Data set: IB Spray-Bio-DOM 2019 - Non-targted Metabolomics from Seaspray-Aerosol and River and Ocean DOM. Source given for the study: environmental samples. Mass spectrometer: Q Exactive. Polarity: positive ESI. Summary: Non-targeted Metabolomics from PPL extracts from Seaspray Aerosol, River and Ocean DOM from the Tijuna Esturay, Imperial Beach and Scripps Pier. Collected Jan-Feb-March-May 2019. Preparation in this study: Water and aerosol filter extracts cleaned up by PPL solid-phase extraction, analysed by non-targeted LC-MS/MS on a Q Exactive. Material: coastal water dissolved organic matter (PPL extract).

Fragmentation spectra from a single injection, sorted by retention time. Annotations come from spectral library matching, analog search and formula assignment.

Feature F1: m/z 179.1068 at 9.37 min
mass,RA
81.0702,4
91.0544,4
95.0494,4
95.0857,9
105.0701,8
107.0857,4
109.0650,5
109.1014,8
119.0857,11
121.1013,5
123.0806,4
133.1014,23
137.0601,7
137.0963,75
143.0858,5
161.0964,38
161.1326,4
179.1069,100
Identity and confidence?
C11H15O2+; most likely C11H14O2 as [M+H]+. No structure assigned. Class: Organooxygen compounds.
Peaks:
  81.0702: C6H9+ loss of C5H6O2
  91.0544: C7H7+ loss of C4H8O2
  95.0494: C6H7O+ loss of C5H8O
  95.0857: C7H11+ loss of C4H4O2
  105.0701: C8H9+ loss of C3H6O2
  107.0857: C8H11+ loss of C3H4O2
  109.0650: C7H9O+ loss of C4H6O
  109.1014: C8H13+ loss of C3H2O2
  119.0857: C9H11+ loss of C2H4O2
  121.1013: C9H13+ loss of C2H2O2
  123.0806: C8H11O+ loss of C3H4O
  133.1014: C10H13+ loss of CH2O2
  137.0601: C8H9O2+ loss of C3H6
  137.0963: C9H13O+ loss of C2H2O
  143.0858: C11H11+ loss of 2 H2O
  161.0964: C11H13O+ loss of H2O
  179.1069: C11H15O2+ precursor
Ranked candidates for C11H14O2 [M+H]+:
  3-acetyl-2,4,4-trimethylcyclohexa-2,5-dien-1-one, CC(=O)C1=C(C)C(=O)C=CC1(C)C: 16%
  2,6-dimethyl-6-(2-oxopropyl)cyclohexa-2,4-dien-1-one, CC(=O)CC1(C)C=CC=C(C)C1=O: 10%
  5-acetyl-4,6,6-trimethylcyclohexa-2,4-dien-1-one, CC(=O)C1=C(C)C=CC(=O)C1(C)C: 7%
  something else: 67%

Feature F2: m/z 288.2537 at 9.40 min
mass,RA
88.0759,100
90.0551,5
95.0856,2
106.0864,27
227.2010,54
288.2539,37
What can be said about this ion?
Level 2: Lauryl diethanolamide | C16H33NO3 | [M+H]+ | C(CCCCC)CCCCCC(=O)N(CCO)CCO The spectrum does not place double bonds or branches. Compound class: Lipids and lipid-like molecules > Fatty Acyls.
Peaks:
  88.0759: C4H10NO+
  95.0856: C7H11+
  106.0864: C4H12NO2+
  227.2010: C14H27O2+ loss of C2H7NO
  288.2539: C16H34NO3+ precursor

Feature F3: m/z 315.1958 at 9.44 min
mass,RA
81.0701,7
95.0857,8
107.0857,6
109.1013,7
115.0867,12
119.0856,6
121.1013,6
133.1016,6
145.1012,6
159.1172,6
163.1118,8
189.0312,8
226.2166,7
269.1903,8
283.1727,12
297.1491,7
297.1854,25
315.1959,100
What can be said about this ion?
Composition C20H27O3+; not identified further.
Peaks:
  81.0701: C6H9+
  95.0857: C7H11+
  107.0857: C8H11+
  109.1013: C8H13+
  119.0856: C9H11+
  121.1013: C9H13+
  133.1016: C10H13+
  145.1012: C11H13+
  159.1172: C12H15+
  163.1118: C11H15O+
  269.1903: C19H25O+ loss of CH2O2
  297.1854: C20H25O2+ loss of H2O
  315.1959: C20H27O3+ precursor
